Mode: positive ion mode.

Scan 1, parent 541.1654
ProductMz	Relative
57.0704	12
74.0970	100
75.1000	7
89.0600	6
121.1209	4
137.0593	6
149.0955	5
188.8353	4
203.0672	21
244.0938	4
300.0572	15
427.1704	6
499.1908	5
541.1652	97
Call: Ion C23H28F2N4O7P+; neutral C23H27F2N4O7P, RDBE 12; structure open. It comes off at 402 s.
Peaks: 57.0704: C4H9+; 74.0970: C4H12N+; 89.0600: C4H9O2+; 300.0572: C8H13F2N3O5P+; 541.1652: C23H28F2N4O7P+ precursor

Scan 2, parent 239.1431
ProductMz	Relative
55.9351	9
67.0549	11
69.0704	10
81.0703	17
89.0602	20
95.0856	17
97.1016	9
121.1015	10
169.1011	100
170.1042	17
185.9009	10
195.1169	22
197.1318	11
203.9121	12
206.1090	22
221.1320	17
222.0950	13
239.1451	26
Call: The ion is C17H19O+. It comes off at 424 s.
Peaks: 67.0549: C5H7+ (C12H12O lost); 69.0704: C5H9+ (C12H10O lost); 81.0703: C6H9+ (C11H10O lost); 95.0856: C7H11+ (C10H8O lost); 97.1016: C7H13+ (C10H6O lost); 121.1015: C9H13+ (C8H6O lost); 169.1011: C13H13+ (C4H6O lost); 195.1169: C15H15+ (C2H4O lost); 206.1090: C16H14+•; 239.1451: C17H19O+ precursor

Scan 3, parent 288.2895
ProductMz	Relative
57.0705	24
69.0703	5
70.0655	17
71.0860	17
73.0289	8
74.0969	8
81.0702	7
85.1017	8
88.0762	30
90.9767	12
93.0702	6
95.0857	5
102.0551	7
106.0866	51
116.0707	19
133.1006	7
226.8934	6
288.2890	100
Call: The ion is C17H38NO2+. Class: Fatty Acyls. It comes off at 434 s.
Peaks: 57.0705: C4H9+; 69.0703: C5H9+; 71.0860: C5H11+; 73.0289: C3H5O2+; 81.0702: C6H9+; 85.1017: C6H13+; 93.0702: C7H9+ (C10H29NO2 lost); 95.0857: C7H11+ (C10H27NO2 lost); 288.2890: C17H38NO2+ precursor

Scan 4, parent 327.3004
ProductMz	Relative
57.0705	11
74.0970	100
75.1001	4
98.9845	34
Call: The ion is C19H39N2O2+. It comes off at 435 s.
Peaks: 57.0705: C4H9+; 74.0970: C4H12N+

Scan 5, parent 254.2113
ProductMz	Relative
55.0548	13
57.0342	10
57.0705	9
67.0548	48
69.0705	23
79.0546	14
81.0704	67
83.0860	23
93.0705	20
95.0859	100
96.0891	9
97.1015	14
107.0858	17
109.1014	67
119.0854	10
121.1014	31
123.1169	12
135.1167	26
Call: The ion is C15H28NO2+. It comes off at 435 s.
Peaks: 55.0548: C4H7+ (C11H21NO2 lost); 57.0342: C3H5O+ (C12H23NO lost); 57.0705: C4H9+ (C11H19NO2 lost); 67.0548: C5H7+ (C10H21NO2 lost); 69.0705: C5H9+ (C10H19NO2 lost); 79.0546: C6H7+ (C9H21NO2 lost); 81.0704: C6H9+ (C9H19NO2 lost); 83.0860: C6H11+ (C9H17NO2 lost); 93.0705: C7H9+ (C8H19NO2 lost); 95.0859: C7H11+ (C8H17NO2 lost); 97.1015: C7H13+ (C8H15NO2 lost); 107.0858: C8H11+ (C7H17NO2 lost); 109.1014: C8H13+ (C7H15NO2 lost); 119.0854: C9H11+ (C6H17NO2 lost); 121.1014: C9H13+ (C6H15NO2 lost); 123.1169: C9H15+ (C6H13NO2 lost); 135.1167: C10H15+ (C5H13NO2 lost)

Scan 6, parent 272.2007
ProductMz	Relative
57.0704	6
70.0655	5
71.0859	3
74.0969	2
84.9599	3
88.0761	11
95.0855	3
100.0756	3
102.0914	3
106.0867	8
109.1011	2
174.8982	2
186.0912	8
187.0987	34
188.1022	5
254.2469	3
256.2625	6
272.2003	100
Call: The ion is C18H26NO+. It comes off at 458 s.
Peaks: 57.0704: C4H9+; 70.0655: C4H8N+; 71.0859: C5H11+; 74.0969: C4H12N+ (C14H14O lost); 88.0761: C4H10NO+ (C14H16 lost); 95.0855: C7H11+ (C11H15NO lost); 100.0756: C5H10NO+ (C13H16 lost); 102.0914: C5H12NO+ (C13H14 lost); 109.1011: C8H13+ (C10H13NO lost); 186.0912: C12H12NO+ (C6H14 lost); 187.0987: C12H13NO+•; 272.2003: C18H26NO+ precursor

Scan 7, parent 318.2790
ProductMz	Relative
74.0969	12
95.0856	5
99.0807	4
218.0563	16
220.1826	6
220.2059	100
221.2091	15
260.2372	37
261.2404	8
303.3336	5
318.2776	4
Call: The ion is C21H36NO+. It comes off at 462 s.
Peaks: 74.0969: C4H12N+; 95.0856: C7H11+; 99.0807: C6H11O+; 220.2059: C15H26N+ (C6H10O lost); 260.2372: C18H30N+ (C3H6O lost); 318.2776: C21H36NO+ precursor

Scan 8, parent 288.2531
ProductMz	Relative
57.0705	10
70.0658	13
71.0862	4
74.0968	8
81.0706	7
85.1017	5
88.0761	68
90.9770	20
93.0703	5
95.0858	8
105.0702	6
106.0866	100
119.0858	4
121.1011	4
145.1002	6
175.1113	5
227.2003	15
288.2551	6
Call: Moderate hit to Lauryl diethanolamide, CCCCCCCCCCCC(=O)N(CCO)CCO; C16H33NO3 as [M+H]+. The formula is firmer than the structure. Branching and double-bond position are not determined by this spectrum. Compound class: Lipids and lipid-like molecules > Fatty Acyls. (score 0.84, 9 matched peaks). It comes off at 464 s.
Peaks: 57.0705: C4H9+; 70.0658: C4H8N+; 71.0862: C5H11+; 81.0706: C6H9+; 85.1017: C6H13+; 88.0761: C4H10NO+; 95.0858: C7H11+ (C9H23NO3 lost); 106.0866: C4H12NO2+ (C12H22O lost); 227.2003: C14H27O2+ (C2H7NO lost); 288.2551: C16H34NO3+ precursor

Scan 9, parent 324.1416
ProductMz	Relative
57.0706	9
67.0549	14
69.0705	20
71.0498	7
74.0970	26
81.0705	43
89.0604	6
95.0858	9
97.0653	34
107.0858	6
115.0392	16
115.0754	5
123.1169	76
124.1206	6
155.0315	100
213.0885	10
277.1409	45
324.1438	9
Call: Likely formula C14H23NO6 ([M+Na]+, ion C14H23NNaO6+). Class: Fatty Acyls. It comes off at 476 s.
Peaks: 57.0706: C4H9+; 67.0549: C5H7+; 69.0705: C5H9+; 71.0498: C4H7O+; 74.0970: C4H12N+; 81.0705: C6H9+; 89.0604: C4H9O2+; 95.0858: C7H11+; 97.0653: C6H9O+; 107.0858: C8H11+; 115.0392: C5H7O3+; 115.0754: C6H11O2+; 123.1169: C9H15+; 155.0315: C5H8NaO4+ (C9H15NO2 lost); 324.1438: C14H23NNaO6+ precursor

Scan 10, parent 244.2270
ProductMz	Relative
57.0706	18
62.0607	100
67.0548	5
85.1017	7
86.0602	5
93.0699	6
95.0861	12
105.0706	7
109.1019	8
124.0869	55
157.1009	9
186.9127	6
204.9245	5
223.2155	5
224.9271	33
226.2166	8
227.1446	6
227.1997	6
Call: N-acylethanolamine; NAE 12:0; C14H29NO2; [M+H]+. It comes off at 478 s.
Peaks: 57.0706: C4H9+ (C10H21NO2 lost); 62.0607: C2H8NO+ (C12H22O lost); 67.0548: C5H7+ (C9H23NO2 lost); 85.1017: C6H13+ (C8H17NO2 lost); 86.0602: C4H8NO+ (C10H22O lost); 93.0699: C7H9+ (C7H21NO2 lost); 95.0861: C7H11+ (C7H19NO2 lost); 105.0706: C8H9+ (C6H21NO2 lost); 109.1019: C8H13+ (C6H17NO2 lost); 226.2166: C14H28NO+ (H2O lost)

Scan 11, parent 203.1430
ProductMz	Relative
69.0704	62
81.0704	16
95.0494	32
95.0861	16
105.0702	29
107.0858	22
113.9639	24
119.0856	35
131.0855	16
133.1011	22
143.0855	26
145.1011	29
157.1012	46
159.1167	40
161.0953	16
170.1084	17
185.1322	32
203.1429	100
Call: The ion is C14H19O+. It comes off at 504 s.
Peaks: 69.0704: C5H9+ (C9H10O lost); 81.0704: C6H9+ (C8H10O lost); 95.0494: C6H7O+ (C8H12 lost); 95.0861: C7H11+ (C7H8O lost); 105.0702: C8H9+ (C6H10O lost); 107.0858: C8H11+ (C6H8O lost); 119.0856: C9H11+ (C5H8O lost); 131.0855: C10H11+ (C4H8O lost); 133.1011: C10H13+ (C4H6O lost); 143.0855: C11H11+ (C3H8O lost); 145.1011: C11H13+ (C3H6O lost); 157.1012: C12H13+ (C2H6O lost); 159.1167: C12H15+ (C2H4O lost); 185.1322: C14H17+ (H2O lost); 203.1429: C14H19O+ precursor

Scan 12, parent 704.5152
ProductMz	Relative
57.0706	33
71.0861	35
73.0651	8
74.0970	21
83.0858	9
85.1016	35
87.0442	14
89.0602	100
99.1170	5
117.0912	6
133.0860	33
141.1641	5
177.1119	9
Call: The ion is C34H74NO13+. Class: Organooxygen compounds. It comes off at 506 s.
Peaks: 57.0706: C4H9+; 71.0861: C5H11+; 73.0651: C4H9O+; 83.0858: C6H11+; 85.1016: C6H13+; 87.0442: C4H7O2+; 89.0602: C4H9O2+; 99.1170: C7H15+; 117.0912: C6H13O2+; 133.0860: C6H13O3+; 141.1641: C10H21+; 177.1119: C8H17O4+

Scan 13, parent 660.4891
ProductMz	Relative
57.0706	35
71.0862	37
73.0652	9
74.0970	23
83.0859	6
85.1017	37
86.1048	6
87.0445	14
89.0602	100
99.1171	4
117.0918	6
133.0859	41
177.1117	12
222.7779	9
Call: The ion is C32H70NO12+. Class: Organooxygen compounds. It comes off at 507 s.
Peaks: 57.0706: C4H9+; 71.0862: C5H11+; 73.0652: C4H9O+; 83.0859: C6H11+; 85.1017: C6H13+; 87.0445: C4H7O2+; 89.0602: C4H9O2+; 99.1171: C7H15+; 117.0918: C6H13O2+; 133.0859: C6H13O3+; 177.1117: C8H17O4+

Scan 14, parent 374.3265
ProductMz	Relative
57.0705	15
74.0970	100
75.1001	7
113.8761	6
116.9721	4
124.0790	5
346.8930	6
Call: The ion is C21H44NO4+. It comes off at 508 s.
Peaks: 57.0705: C4H9+; 74.0970: C4H12N+

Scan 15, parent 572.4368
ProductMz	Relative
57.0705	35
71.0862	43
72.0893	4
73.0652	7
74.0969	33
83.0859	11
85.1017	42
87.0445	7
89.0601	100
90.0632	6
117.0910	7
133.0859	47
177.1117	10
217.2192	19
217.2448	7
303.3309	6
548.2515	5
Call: The ion is C28H62NO10+. Class: Organooxygen compounds. It comes off at 509 s.
Peaks: 57.0705: C4H9+; 71.0862: C5H11+; 73.0652: C4H9O+; 83.0859: C6H11+; 85.1017: C6H13+; 87.0445: C4H7O2+; 89.0601: C4H9O2+; 117.0910: C6H13O2+; 133.0859: C6H13O3+; 177.1117: C8H17O4+

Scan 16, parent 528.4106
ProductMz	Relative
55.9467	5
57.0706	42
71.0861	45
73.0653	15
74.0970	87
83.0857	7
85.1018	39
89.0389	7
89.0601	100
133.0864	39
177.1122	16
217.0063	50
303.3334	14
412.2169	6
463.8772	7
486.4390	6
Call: The ion is C26H58NO9+. Class: Organooxygen compounds. It comes off at 514 s.
Peaks: 57.0706: C4H9+; 71.0861: C5H11+; 73.0653: C4H9O+; 83.0857: C6H11+; 85.1018: C6H13+; 89.0389: C7H5+; 89.0601: C4H9O2+; 133.0864: C6H13O3+; 177.1122: C8H17O4+

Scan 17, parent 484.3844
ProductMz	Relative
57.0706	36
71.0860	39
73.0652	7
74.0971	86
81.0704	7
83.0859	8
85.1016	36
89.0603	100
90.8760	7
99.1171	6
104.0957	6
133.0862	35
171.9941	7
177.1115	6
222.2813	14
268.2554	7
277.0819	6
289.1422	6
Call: The ion is C24H54NO8+. Class: Organooxygen compounds. It comes off at 515 s.
Peaks: 57.0706: C4H9+; 71.0860: C5H11+; 73.0652: C4H9O+; 81.0704: C6H9+; 83.0859: C6H11+; 85.1016: C6H13+; 89.0603: C4H9O2+; 99.1171: C7H15+; 133.0862: C6H13O3+

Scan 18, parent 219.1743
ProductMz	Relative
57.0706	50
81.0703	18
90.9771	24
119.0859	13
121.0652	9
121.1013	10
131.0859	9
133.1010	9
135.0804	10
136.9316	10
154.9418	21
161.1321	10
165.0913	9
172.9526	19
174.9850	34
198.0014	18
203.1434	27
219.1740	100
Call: The ion is C15H23O+. It comes off at 527 s.
Chance of each structure for C15H22O [M+H]+: 0.07 alpha-Sinensal, C=CC(C)=CCC=C(C)CCC=C(C)C=O; 0.04 Germacrone, CC1=CCC(=C(C)C)C(=O)CC(C)=CCC1; 0.89 not listed
Peaks: 57.0706: C4H9+ (C11H14O lost); 81.0703: C6H9+ (C9H14O lost); 119.0859: C9H11+ (C6H12O lost); 121.0652: C8H9O+ (C7H14 lost); 121.1013: C9H13+ (C6H10O lost); 131.0859: C10H11+ (C5H12O lost); 133.1010: C10H13+ (C5H10O lost); 135.0804: C9H11O+ (C6H12 lost); 161.1321: C12H17+ (C3H6O lost); 203.1434: C14H19O+ (CH4 lost); 219.1740: C15H23O+ precursor

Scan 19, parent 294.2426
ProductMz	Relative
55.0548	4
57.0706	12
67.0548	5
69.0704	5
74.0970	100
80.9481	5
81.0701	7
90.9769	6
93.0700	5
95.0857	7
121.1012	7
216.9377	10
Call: The ion is C18H32NO2+. It comes off at 529 s.
Peaks: 55.0548: C4H7+; 57.0706: C4H9+; 67.0548: C5H7+; 69.0704: C5H9+; 81.0701: C6H9+; 93.0700: C7H9+; 95.0857: C7H11+ (C11H21NO2 lost); 121.1012: C9H13+ (C9H19NO2 lost)

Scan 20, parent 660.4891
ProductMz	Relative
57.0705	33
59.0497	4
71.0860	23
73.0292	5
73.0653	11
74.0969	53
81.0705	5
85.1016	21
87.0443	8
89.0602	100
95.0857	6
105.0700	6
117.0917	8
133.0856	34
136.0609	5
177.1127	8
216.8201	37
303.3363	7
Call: The ion is C32H70NO12+. Class: Organooxygen compounds. It comes off at 530 s.
Peaks: 57.0705: C4H9+; 59.0497: C3H7O+; 71.0860: C5H11+; 73.0292: C3H5O2+; 73.0653: C4H9O+; 81.0705: C6H9+; 85.1016: C6H13+; 87.0443: C4H7O2+; 89.0602: C4H9O2+; 95.0857: C7H11+; 105.0700: C8H9+; 117.0917: C6H13O2+; 133.0856: C6H13O3+; 177.1127: C8H17O4+

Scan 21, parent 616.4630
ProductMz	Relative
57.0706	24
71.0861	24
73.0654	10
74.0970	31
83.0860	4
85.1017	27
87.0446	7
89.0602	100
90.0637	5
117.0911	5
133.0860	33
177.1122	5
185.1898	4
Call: The ion is C30H66NO11+. Class: Organooxygen compounds. It comes off at 531 s.
Peaks: 57.0706: C4H9+; 71.0861: C5H11+; 73.0654: C4H9O+; 83.0860: C6H11+; 85.1017: C6H13+; 87.0446: C4H7O2+; 89.0602: C4H9O2+; 117.0911: C6H13O2+; 133.0860: C6H13O3+; 177.1122: C8H17O4+; 185.1898: C12H25O+

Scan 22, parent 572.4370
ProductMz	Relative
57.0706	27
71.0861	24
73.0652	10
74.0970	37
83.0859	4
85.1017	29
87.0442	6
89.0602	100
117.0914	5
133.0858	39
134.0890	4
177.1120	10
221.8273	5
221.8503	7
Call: The ion is C28H62NO10+. Class: Organooxygen compounds. It comes off at 532 s.
Peaks: 57.0706: C4H9+; 71.0861: C5H11+; 73.0652: C4H9O+; 83.0859: C6H11+; 85.1017: C6H13+; 87.0442: C4H7O2+; 89.0602: C4H9O2+; 117.0914: C6H13O2+; 133.0858: C6H13O3+; 177.1120: C8H17O4+

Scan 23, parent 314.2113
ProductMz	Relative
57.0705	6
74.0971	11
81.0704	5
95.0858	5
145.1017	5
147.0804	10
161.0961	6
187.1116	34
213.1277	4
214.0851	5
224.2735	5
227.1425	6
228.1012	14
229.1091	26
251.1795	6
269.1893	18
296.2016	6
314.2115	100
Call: The ion is C20H28NO2+. It comes off at 532 s.
Peaks: 57.0705: C4H9+; 74.0971: C4H12N+; 81.0704: C6H9+; 95.0858: C7H11+; 145.1017: C11H13+ (C9H15NO2 lost); 147.0804: C10H11O+ (C10H17NO lost); 161.0961: C11H13O+ (C9H15NO lost); 187.1116: C13H15O+ (C7H13NO lost); 213.1277: C15H17O+ (C5H11NO lost); 251.1795: C19H23+ (CH5NO2 lost); 296.2016: C20H26NO+ (H2O lost); 314.2115: C20H28NO2+ precursor

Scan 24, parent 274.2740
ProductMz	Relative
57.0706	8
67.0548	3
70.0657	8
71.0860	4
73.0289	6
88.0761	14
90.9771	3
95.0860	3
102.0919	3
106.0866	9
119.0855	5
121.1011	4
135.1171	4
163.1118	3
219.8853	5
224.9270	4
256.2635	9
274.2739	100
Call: The ion is C16H36NO2+. It comes off at 535 s.
Peaks: 57.0706: C4H9+; 67.0548: C5H7+; 71.0860: C5H11+; 73.0289: C3H5O2+; 95.0860: C7H11+ (C9H25NO2 lost); 121.1011: C9H13+ (C7H23NO2 lost); 135.1171: C10H15+ (C6H21NO2 lost); 256.2635: C16H34NO+ (H2O lost); 274.2739: C16H36NO2+ precursor

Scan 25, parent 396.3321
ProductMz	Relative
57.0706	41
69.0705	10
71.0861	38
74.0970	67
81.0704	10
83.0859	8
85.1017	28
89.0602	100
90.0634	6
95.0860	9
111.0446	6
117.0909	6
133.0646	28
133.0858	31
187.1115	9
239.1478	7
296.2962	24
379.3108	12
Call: The ion is C20H46NO6+. Class: Organooxygen compounds. It comes off at 537 s.
Peaks: 57.0706: C4H9+; 69.0705: C5H9+; 71.0861: C5H11+; 81.0704: C6H9+; 83.0859: C6H11+; 85.1017: C6H13+; 89.0602: C4H9O2+; 95.0860: C7H11+; 111.0446: C6H7O2+; 117.0909: C6H13O2+; 133.0646: C9H9O+; 133.0858: C6H13O3+; 296.2962: C19H38NO+ (CH8O5 lost)

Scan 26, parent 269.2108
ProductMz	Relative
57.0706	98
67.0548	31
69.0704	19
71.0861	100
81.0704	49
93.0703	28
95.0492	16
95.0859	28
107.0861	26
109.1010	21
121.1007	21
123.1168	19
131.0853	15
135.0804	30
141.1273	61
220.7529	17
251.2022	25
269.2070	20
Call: The ion is C16H29O3+. It comes off at 540 s.
Peaks: 57.0706: C4H9+; 67.0548: C5H7+; 69.0704: C5H9+; 71.0861: C5H11+ (C11H18O3 lost); 81.0704: C6H9+ (C10H20O3 lost); 93.0703: C7H9+ (C9H20O3 lost); 95.0492: C6H7O+ (C10H22O2 lost); 95.0859: C7H11+ (C9H18O3 lost); 107.0861: C8H11+ (C8H18O3 lost); 109.1010: C8H13+ (C8H16O3 lost); 121.1007: C9H13+ (C7H16O3 lost); 123.1168: C9H15+ (C7H14O3 lost); 131.0853: C10H11+ (C6H18O3 lost); 135.0804: C9H11O+ (C7H18O2 lost); 141.1273: C9H17O+ (C7H12O2 lost); 251.2022: C16H27O2+ (H2O lost)

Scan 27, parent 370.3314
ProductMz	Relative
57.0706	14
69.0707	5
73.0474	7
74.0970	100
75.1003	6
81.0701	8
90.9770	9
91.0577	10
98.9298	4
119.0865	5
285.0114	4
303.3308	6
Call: The ion is C22H44NO3+. It comes off at 541 s.
Peaks: 57.0706: C4H9+; 69.0707: C5H9+; 74.0970: C4H12N+; 81.0701: C6H9+; 119.0865: C9H11+

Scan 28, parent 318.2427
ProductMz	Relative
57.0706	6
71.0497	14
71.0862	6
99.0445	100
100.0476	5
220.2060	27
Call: The ion is C20H32NO2+. It comes off at 542 s.
Peaks: 57.0706: C4H9+; 71.0497: C4H7O+; 71.0862: C5H11+; 99.0445: C5H7O2+; 220.2060: C15H26N+ (C5H6O2 lost)

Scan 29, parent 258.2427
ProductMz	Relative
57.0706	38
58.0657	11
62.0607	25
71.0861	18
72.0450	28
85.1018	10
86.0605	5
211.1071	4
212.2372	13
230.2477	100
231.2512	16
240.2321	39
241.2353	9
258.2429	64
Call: Likely formula C15H31NO2 ([M+H]+, ion C15H32NO2+). Class: Carboxylic acids and derivatives. It comes off at 544 s.
Chance of each structure for C15H31NO2 [M+H]+: 0.20 CCCCCCCCCCCCN(C=O)CCO (in silico); 0.80 not listed
Peaks: 57.0706: C4H9+; 58.0657: C3H8N+; 62.0607: C2H8NO+ (C13H24O lost); 71.0861: C5H11+ (C10H21NO2 lost); 72.0450: C3H6NO+ (C12H26O lost); 85.1018: C6H13+ (C9H19NO2 lost); 86.0605: C4H8NO+ (C11H24O lost); 212.2372: C14H30N+ (CH2O2 lost); 230.2477: C14H32NO+ (CO lost); 240.2321: C15H30NO+ (H2O lost); 258.2429: C15H32NO2+ precursor

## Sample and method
Source given for the study: environmental samples
MS platform: Q Exactive HF
Preparation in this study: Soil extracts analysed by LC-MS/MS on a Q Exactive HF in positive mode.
Sample: setting: forest; material: forest soil; method: positive mode LC-MS/MS, Q Exactive HF
Project: Tuebingen Forest Soil Meta-Metabolome
Repository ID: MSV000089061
